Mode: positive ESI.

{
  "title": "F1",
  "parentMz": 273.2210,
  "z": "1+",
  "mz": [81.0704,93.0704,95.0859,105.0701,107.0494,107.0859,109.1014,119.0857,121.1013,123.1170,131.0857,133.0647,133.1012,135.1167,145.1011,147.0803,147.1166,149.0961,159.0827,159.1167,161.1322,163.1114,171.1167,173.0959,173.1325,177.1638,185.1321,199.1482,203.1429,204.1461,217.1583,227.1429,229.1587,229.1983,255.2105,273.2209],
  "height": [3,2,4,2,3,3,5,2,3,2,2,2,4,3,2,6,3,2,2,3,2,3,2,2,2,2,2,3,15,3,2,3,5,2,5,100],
  "ann": ["C6H9+ (loss of C13H20O)","C7H9+ (loss of C12H20O)","C7H11+ (loss of C12H18O)","C8H9+ (loss of C11H20O)","C7H7O+ (loss of C12H22)","C8H11+ (loss of C11H18O)","C8H13+ (loss of C11H16O)","C9H11+ (loss of C10H18O)","","C9H15+ (loss of C10H14O)","C10H11+ (loss of C9H18O)","C9H9O+ (loss of C10H20)","","C10H15+ (loss of C9H14O)","C11H13+ (loss of C8H16O)","C10H11O+ (loss of C9H18)","C11H15+ (loss of C8H14O)","C10H13O+ (loss of C9H16)","","C12H15+ (loss of C7H14O)","C12H17+ (loss of C7H12O)","C11H15O+ (loss of C8H14)","C13H15+ (loss of C6H14O)","C12H13O+ (loss of C7H16)","C13H17+ (loss of C6H12O)","C13H21+ (loss of C6H8O)","C14H17+ (loss of C5H12O)","C15H19+ (loss of C4H10O)","C14H19O+ (loss of C5H10)","","C15H21O+ (loss of C4H8)","","C16H21O+ (loss of C3H8)","","C19H27+ (loss of H2O)","C19H29O+ (precursor)"]
}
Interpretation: Ion formula C19H29O+; adduct and structure open. Retention time: 337 s.

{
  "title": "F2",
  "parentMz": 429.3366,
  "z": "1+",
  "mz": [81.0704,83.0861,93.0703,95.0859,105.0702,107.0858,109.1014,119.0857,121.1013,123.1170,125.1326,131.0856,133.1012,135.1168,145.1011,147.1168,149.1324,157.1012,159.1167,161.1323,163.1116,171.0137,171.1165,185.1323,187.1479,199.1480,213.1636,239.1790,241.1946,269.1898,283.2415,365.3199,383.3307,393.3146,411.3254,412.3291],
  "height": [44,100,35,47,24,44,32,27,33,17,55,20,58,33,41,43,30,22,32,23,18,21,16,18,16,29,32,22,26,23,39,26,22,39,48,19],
  "ann": ["C6H9+","C6H11+","C7H9+","C7H11+","C8H9+","C8H11+","C8H13+","C9H11+","","C9H15+","C9H17+","C10H11+","","C10H15+","C11H13+","C11H15+","C11H17+","C12H13+","C12H15+","C12H17+","C11H15O+","","C13H15+","C14H17+","C14H19+","C15H19+","C16H21+","C18H23+ (loss of C10H22O3)","C18H25+ (loss of C10H20O3)","C19H25O+ (loss of C9H20O2)","C21H31+ (loss of C7H14O3)","C27H41+ (loss of CH2O2 + H2O)","C27H43O+ (loss of CH2O2)","C28H41O+ (loss of 2 H2O)","C28H43O2+ (loss of H2O)",""]
}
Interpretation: Ion C28H45O3+, likely [M+H]+ of C28H44O3; structure open. Retention time: 342 s.

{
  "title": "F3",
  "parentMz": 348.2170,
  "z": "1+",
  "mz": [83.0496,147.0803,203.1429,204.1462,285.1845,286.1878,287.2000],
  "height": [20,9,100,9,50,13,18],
  "ann": ["C5H7O+","C10H11O+","C14H19O+ (loss of C6H11NO3)","","C19H25O2+ (loss of CH5NO2)","","C19H27O2+ (loss of CH3NO2)"]
}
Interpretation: Best ion formula, uncertain: C20H30NO4+. Retention time: 318 s.

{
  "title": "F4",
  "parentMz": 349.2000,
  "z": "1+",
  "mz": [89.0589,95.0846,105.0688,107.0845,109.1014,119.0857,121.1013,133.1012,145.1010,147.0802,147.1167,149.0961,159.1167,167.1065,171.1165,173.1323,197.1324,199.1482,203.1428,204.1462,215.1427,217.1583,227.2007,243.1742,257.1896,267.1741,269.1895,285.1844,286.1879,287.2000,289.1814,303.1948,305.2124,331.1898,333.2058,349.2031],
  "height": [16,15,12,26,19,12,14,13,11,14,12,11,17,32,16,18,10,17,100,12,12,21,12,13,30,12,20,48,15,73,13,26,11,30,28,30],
  "ann": ["","C7H11+","","","C8H13+","C9H11+","","","C11H13+","C10H11O+","C11H15+","C10H13O+","C12H15+ (loss of C8H14O5)","C10H15O2+ (loss of C10H14O3)","C13H15+ (loss of C7H14O5)","C13H17+ (loss of C7H12O5)","C15H17+ (loss of C5H12O5)","C15H19+ (loss of C5H10O5)","C14H19O+ (loss of C6H10O4)","","C15H19O+ (loss of C5H10O4)","C15H21O+ (loss of C5H8O4)","","C17H23O+ (loss of C3H6O4)","C18H25O+ (loss of C2H4O4)","C19H23O+ (loss of CH6O4)","C19H25O+ (loss of CH4O4)","C19H25O2+ (loss of CH2O2 + H2O)","","C19H27O2+ (loss of CH2O3)","C18H25O3+ (loss of C2H4O2)","C19H27O3+ (loss of CH2O2)","C19H29O3+ (loss of CO2)","C20H27O4+ (loss of H2O)","","C20H29O5+ (precursor)"]
}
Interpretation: Ion formula C20H29O5+; adduct and structure open. Retention time: 321 s.

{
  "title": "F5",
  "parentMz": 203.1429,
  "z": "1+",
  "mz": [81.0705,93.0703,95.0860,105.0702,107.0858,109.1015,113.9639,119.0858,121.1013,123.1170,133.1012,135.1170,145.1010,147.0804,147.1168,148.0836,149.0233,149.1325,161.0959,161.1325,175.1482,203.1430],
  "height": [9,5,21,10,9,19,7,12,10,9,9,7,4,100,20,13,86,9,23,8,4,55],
  "ann": ["C6H9+ (loss of C8H10O)","C7H9+ (loss of C7H10O)","C7H11+ (loss of C7H8O)","C8H9+ (loss of C6H10O)","C8H11+ (loss of C6H8O)","C8H13+ (loss of C6H6O)","","C9H11+ (loss of C5H8O)","","C9H15+ (loss of C5H4O)","","C10H15+ (loss of C4H4O)","C11H13+ (loss of C3H6O)","C10H11O+ (loss of C4H8)","C11H15+ (loss of C3H4O)","","","C11H17+ (loss of C3H2O)","C11H13O+ (loss of C3H6)","C12H17+ (loss of C2H2O)","C13H19+ (loss of CO)","C14H19O+ (precursor)"]
}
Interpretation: Ion formula C14H19O+; adduct and structure open. Retention time: 319 s.

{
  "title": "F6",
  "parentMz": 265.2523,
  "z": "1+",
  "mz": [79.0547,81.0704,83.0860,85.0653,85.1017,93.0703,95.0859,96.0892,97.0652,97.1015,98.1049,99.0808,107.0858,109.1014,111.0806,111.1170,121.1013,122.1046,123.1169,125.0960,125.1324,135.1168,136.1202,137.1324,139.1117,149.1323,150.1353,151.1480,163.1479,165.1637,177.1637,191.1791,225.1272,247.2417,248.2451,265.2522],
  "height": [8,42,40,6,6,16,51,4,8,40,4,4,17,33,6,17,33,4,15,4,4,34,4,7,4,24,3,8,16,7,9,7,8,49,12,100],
  "ann": ["C6H7+ (loss of C12H26O)","C6H9+ (loss of C12H24O)","C6H11+ (loss of C12H22O)","C5H9O+ (loss of C13H24)","C6H13+ (loss of C12H20O)","C7H9+ (loss of C11H24O)","C7H11+ (loss of C11H22O)","","C6H9O+ (loss of C12H24)","C7H13+ (loss of C11H20O)","","C6H11O+ (loss of C12H22)","C8H11+ (loss of C10H22O)","C8H13+ (loss of C10H20O)","C7H11O+ (loss of C11H22)","C8H15+ (loss of C10H18O)","","","C9H15+ (loss of C9H18O)","C8H13O+ (loss of C10H20)","C9H17+ (loss of C9H16O)","C10H15+ (loss of C8H18O)","","C10H17+ (loss of C8H16O)","C9H15O+ (loss of C9H18)","C11H17+ (loss of C7H16O)","","C11H19+ (loss of C7H14O)","C12H19+ (loss of C6H14O)","C12H21+ (loss of C6H12O)","C13H21+ (loss of C5H12O)","C14H23+ (loss of C4H10O)","","C18H31+ (loss of H2O)","","C18H33O+ (precursor)"]
}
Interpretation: Ion formula C18H33O+; adduct and structure open. Likely class: Fatty Acyls. Retention time: 326 s.

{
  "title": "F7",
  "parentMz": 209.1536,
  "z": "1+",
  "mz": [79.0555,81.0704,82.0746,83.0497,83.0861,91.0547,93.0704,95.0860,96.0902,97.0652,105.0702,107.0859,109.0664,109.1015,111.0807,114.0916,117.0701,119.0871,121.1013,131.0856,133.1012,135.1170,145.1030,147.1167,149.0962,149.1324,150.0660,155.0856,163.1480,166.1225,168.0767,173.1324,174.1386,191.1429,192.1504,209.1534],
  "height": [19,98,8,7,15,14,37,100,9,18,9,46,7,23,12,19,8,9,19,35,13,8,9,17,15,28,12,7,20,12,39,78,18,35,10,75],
  "ann": ["","C6H9+ (loss of C7H12O2)","","C5H7O+ (loss of C8H14O)","C6H11+ (loss of C7H10O2)","C7H7+ (loss of C6H14O2)","C7H9+ (loss of C6H12O2)","C7H11+ (loss of C6H10O2)","","C6H9O+ (loss of C7H12O)","C8H9+ (loss of C5H12O2)","C8H11+ (loss of C5H10O2)","","C8H13+ (loss of C5H8O2)","C7H11O+ (loss of C6H10O)","","","","","C10H11+ (loss of C3H10O2)","","C10H15+ (loss of C3H6O2)","","C11H15+ (loss of C2H6O2)","C10H13O+ (loss of C3H8O)","C11H17+ (loss of C2H4O2)","","","C12H19+ (loss of CH2O2)","","","C13H17+ (loss of 2 H2O)","","C13H19O+ (loss of H2O)","","C13H21O2+ (precursor)"]
}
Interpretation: Ion formula C13H21O2+; adduct and structure open. Retention time: 345 s.

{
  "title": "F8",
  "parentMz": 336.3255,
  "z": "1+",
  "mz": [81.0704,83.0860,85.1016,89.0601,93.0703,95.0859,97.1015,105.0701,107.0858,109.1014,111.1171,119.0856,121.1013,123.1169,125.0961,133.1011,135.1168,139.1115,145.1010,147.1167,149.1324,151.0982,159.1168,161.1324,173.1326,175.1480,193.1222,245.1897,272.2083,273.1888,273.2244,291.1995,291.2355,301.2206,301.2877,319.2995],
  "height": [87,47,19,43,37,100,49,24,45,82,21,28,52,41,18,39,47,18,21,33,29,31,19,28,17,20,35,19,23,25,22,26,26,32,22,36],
  "ann": ["C6H9+","C6H11+","C6H13+","","C7H9+","C7H11+","C7H13+","C8H9+","C8H11+","C8H13+","C8H15+","C9H11+","","C9H15+","C8H13O+","","C10H15+","C9H15O+ (loss of C13H27N)","C11H13+ (loss of C11H29NO)","C11H15+ (loss of C11H27NO)","C11H17+ (loss of C11H25NO)","","C12H15+ (loss of C10H27NO)","C12H17+ (loss of C10H25NO)","C13H17+ (loss of C9H25NO)","C13H19+ (loss of C9H23NO)","","","","","","","","","C22H37+ (loss of H2O + NH3)","C22H39O+ (loss of NH3)"]
}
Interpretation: Ion formula C22H42NO+; adduct and structure open. Retention time: 333 s.

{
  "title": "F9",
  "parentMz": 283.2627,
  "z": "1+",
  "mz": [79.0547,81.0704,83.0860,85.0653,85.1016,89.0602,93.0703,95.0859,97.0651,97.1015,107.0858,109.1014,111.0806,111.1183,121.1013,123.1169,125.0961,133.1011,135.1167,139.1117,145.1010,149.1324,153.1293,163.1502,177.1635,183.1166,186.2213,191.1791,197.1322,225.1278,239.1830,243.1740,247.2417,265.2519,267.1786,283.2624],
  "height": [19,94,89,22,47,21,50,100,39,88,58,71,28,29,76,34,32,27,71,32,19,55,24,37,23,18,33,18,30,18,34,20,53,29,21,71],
  "ann": ["C6H7+","C6H9+","C6H11+","C5H9O+ (loss of C13H26O)","C6H13+ (loss of C12H22O2)","","C7H9+ (loss of C11H26O2)","C7H11+ (loss of C11H24O2)","C6H9O+ (loss of C12H26O)","C7H13+ (loss of C11H22O2)","C8H11+ (loss of C10H24O2)","C8H13+ (loss of C10H22O2)","C7H11O+ (loss of C11H24O)","","","C9H15+ (loss of C9H20O2)","C8H13O+ (loss of C10H22O)","","C10H15+ (loss of C8H20O2)","C9H15O+ (loss of C9H20O)","","C11H17+ (loss of C7H18O2)","","","","","","","","","","","C18H31+ (loss of 2 H2O)","C18H33O+ (loss of H2O)","","C18H35O2+ (precursor)"]
}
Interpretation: [M+H]+ of C18H34O2. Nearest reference: FA 18:1; the fit is partial. Class: fatty acid. Retention time: 335 s.

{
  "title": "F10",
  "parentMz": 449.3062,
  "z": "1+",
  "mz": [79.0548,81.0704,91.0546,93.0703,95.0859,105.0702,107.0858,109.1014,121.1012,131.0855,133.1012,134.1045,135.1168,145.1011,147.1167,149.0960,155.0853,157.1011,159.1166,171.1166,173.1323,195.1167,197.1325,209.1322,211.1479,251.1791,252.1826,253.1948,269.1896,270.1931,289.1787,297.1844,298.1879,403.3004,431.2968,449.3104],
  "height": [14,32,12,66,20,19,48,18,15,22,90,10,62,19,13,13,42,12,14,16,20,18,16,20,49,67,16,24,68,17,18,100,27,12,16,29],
  "ann": ["C6H7+","C6H9+","C7H7+","C7H9+","C7H11+","C8H9+","C8H11+","C8H13+","","C10H11+","","","C10H15+","C11H13+","C11H15+","C10H13O+","C12H11+","C12H13+","C12H15+","C13H15+","C13H17+","C15H15+","C15H17+","C16H17+","C16H19+","C19H23+ (loss of C11H18O3)","","C19H25+ (loss of C11H16O3)","C19H25O+ (loss of C11H16O2)","","C18H25O3+ (loss of C12H16)","C20H25O2+ (loss of C10H16O)","","C29H39O+ (loss of CH2O2)","C30H39O2+ (loss of H2O)","C30H41O3+ (precursor)"]
}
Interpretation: Ion formula C30H41O3+; adduct and structure open. Retention time: 320 s.

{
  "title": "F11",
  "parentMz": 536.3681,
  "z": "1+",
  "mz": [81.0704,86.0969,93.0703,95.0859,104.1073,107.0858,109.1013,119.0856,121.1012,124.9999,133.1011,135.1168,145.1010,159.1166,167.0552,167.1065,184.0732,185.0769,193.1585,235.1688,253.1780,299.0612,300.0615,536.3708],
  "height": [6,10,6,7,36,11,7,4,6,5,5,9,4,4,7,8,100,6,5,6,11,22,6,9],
  "ann": ["C6H9+","C5H12N+","C7H9+","C7H11+","C5H14NO+","C8H11+","C8H13+","C9H11+","","C2H6O4P+","","C10H15+","C11H13+","C12H15+","","C10H15O2+","C5H15NO4P+","","C13H21O+","C15H23O2+","","","","C27H55NO7P+ (precursor)"]
}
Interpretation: Fragments are those of a lysophosphatidylcholine. Mass fits LPC 19:1, C27H54NO7P, as [M+H]+. Retention time: 323 s.

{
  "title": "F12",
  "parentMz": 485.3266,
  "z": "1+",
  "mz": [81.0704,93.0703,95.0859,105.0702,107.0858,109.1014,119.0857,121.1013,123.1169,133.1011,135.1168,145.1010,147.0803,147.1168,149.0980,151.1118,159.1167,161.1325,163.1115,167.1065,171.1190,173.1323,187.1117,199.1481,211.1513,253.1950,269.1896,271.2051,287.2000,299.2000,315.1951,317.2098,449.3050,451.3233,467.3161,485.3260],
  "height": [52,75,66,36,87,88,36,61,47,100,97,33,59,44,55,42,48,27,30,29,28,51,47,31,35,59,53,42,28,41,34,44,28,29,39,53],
  "ann": ["C6H9+","C7H9+","C7H11+","C8H9+","C8H11+","C8H13+","C9H11+","","C9H15+","","C10H15+","C11H13+","C10H11O+","C11H15+","","C10H15O+","C12H15+","C12H17+","C11H15O+","C10H15O2+","","C13H17+","C13H15O+","C15H19+","","C19H25+","C19H25O+","C19H27O+","C19H27O2+ (loss of C11H18O3)","C20H27O2+ (loss of C10H18O3)","C20H27O3+ (loss of C10H18O2)","C20H29O3+ (loss of C10H16O2)","C30H41O3+ (loss of 2 H2O)","","C30H43O4+ (loss of H2O)","C30H45O5+ (precursor)"]
}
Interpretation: Ion formula C30H45O5+; adduct and structure open. Retention time: 326 s.

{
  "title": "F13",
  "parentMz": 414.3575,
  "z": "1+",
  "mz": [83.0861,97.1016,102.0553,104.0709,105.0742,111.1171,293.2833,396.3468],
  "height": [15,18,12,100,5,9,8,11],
  "ann": ["C6H11+","C7H13+","C4H8NO2+","C4H10NO2+","","C8H15+","C20H37O+ (loss of C4H11NO3)","C24H46NO3+ (loss of H2O)"]
}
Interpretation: Ion formula C24H48NO4+; adduct and structure open. Likely class: Carboxylic acids and derivatives. Retention time: 341 s.

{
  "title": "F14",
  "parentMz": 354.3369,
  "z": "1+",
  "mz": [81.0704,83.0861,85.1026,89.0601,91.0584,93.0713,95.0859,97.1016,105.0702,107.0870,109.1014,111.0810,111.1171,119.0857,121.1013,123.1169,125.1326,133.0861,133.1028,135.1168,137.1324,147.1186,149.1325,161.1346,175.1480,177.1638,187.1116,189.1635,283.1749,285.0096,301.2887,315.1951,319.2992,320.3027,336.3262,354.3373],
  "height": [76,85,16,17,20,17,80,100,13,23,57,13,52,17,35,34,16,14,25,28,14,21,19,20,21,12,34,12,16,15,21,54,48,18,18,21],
  "ann": ["C6H9+","C6H11+","","","","","C7H11+","C7H13+","C8H9+","","C8H13+","C7H11O+","C8H15+","C9H11+","","C9H15+","C9H17+","","","C10H15+","C10H17+","","C11H17+","","C13H19+ (loss of C9H25NO2)","C13H21+ (loss of C9H23NO2)","","C14H21+ (loss of C8H23NO2)","","","C22H37+ (loss of 2 H2O + NH3)","","C22H39O+ (loss of H2O + NH3)","","C22H42NO+ (loss of H2O)","C22H44NO2+ (precursor)"]
}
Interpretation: Ion formula C22H44NO2+; adduct and structure open. Retention time: 342 s.

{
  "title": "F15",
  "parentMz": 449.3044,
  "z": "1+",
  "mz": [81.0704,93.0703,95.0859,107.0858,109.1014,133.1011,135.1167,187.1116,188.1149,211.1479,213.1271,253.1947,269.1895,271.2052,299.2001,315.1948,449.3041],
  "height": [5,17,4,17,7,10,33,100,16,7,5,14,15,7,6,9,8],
  "ann": ["C6H9+","C7H9+","C7H11+","C8H11+","C8H13+","","C10H15+","C13H15O+","","C16H19+","C15H17O+","C19H25+ (loss of C11H16O3)","C19H25O+ (loss of C11H16O2)","C19H27O+ (loss of C11H14O2)","C20H27O2+ (loss of C10H14O)","C20H27O3+ (loss of C10H14)","C30H41O3+ (precursor)"]
}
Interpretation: Level 4: C30H41O3+. Retention time: 342 s.

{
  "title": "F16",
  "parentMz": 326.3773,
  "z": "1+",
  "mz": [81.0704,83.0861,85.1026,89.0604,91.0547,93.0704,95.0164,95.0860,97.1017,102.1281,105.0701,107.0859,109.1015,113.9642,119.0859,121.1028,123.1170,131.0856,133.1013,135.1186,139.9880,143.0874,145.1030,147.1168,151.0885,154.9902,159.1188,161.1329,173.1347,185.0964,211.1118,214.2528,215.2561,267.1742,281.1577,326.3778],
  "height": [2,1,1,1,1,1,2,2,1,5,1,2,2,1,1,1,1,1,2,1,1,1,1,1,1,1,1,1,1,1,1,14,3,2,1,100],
  "ann": ["","C6H11+","","","","","","","C7H13+","C6H16N+","","","","","","","","","","","","","","","","","","","","","","C14H32N+ (loss of C8H16)","","","","C22H48N+ (precursor)"]
}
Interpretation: Ion formula C22H48N+; adduct and structure open. Likely class: Organonitrogen compounds. Retention time: 317 s.

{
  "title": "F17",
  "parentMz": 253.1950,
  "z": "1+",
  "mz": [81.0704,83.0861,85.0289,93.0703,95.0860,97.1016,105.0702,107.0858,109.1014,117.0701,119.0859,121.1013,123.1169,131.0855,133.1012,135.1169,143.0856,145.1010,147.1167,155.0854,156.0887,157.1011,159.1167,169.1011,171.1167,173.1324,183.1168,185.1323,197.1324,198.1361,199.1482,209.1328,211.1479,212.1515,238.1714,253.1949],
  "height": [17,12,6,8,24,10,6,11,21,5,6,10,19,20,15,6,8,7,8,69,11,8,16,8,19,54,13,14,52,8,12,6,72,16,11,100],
  "ann": ["C6H9+ (loss of C13H16)","C6H11+ (loss of C13H14)","","C7H9+ (loss of C12H16)","C7H11+ (loss of C12H14)","C7H13+ (loss of C12H12)","C8H9+ (loss of C11H16)","C8H11+ (loss of C11H14)","C8H13+ (loss of C11H12)","C9H9+ (loss of C10H16)","C9H11+ (loss of C10H14)","","C9H15+ (loss of C10H10)","C10H11+ (loss of C9H14)","","C10H15+ (loss of C9H10)","C11H11+ (loss of C8H14)","C11H13+ (loss of C8H12)","C11H15+ (loss of C8H10)","C12H11+ (loss of C7H14)","","C12H13+ (loss of C7H12)","C12H15+ (loss of C7H10)","C13H13+ (loss of C6H12)","C13H15+ (loss of C6H10)","C13H17+ (loss of C6H8)","C14H15+ (loss of C5H10)","C14H17+ (loss of C5H8)","C15H17+ (loss of C4H8)","","C15H19+ (loss of C4H6)","C16H17+ (loss of C3H8)","C16H19+ (loss of C3H6)","","C18H22+•","C19H25+ (precursor)"]
}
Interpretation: Ion formula C19H25+; adduct and structure open. Retention time: 330 s.

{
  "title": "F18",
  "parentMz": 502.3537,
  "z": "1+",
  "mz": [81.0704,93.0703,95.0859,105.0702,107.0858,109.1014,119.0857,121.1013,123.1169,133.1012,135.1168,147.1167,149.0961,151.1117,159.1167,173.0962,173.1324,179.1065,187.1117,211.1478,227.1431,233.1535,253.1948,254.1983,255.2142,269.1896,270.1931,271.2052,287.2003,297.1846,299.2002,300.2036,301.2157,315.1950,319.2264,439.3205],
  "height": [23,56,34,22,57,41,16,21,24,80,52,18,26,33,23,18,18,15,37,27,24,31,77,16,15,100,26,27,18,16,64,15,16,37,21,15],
  "ann": ["C6H9+","C7H9+","C7H11+","C8H9+","C8H11+","C8H13+","C9H11+","","C9H15+","","C10H15+","C11H15+","C10H13O+","C10H15O+","C12H15+","C12H13O+","C13H17+","C11H15O2+","C13H15O+","C16H19+","C16H19O+","C15H21O2+","C19H25+","","","C19H25O+","","C19H27O+","C19H27O2+","C20H25O2+","C20H27O2+","","C20H29O2+","C20H27O3+ (loss of C10H21NO2)","C20H31O3+ (loss of C10H17NO2)","C29H43O3+ (loss of CH5NO2)"]
}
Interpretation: Ion C30H48NO5+, likely [M+NH4]+ of C30H44O5; structure open. Retention time: 335 s.

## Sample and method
Organism listed for the study: Homo sapiens
MS platform: Q Exactive
Preparation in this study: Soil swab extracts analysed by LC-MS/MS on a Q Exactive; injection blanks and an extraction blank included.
Health: pre rupture
Treatment: corpse decomposition
Setting: pine forest
Time: 0 days since placement
Material: soil beneath corpse left hip
Dataset: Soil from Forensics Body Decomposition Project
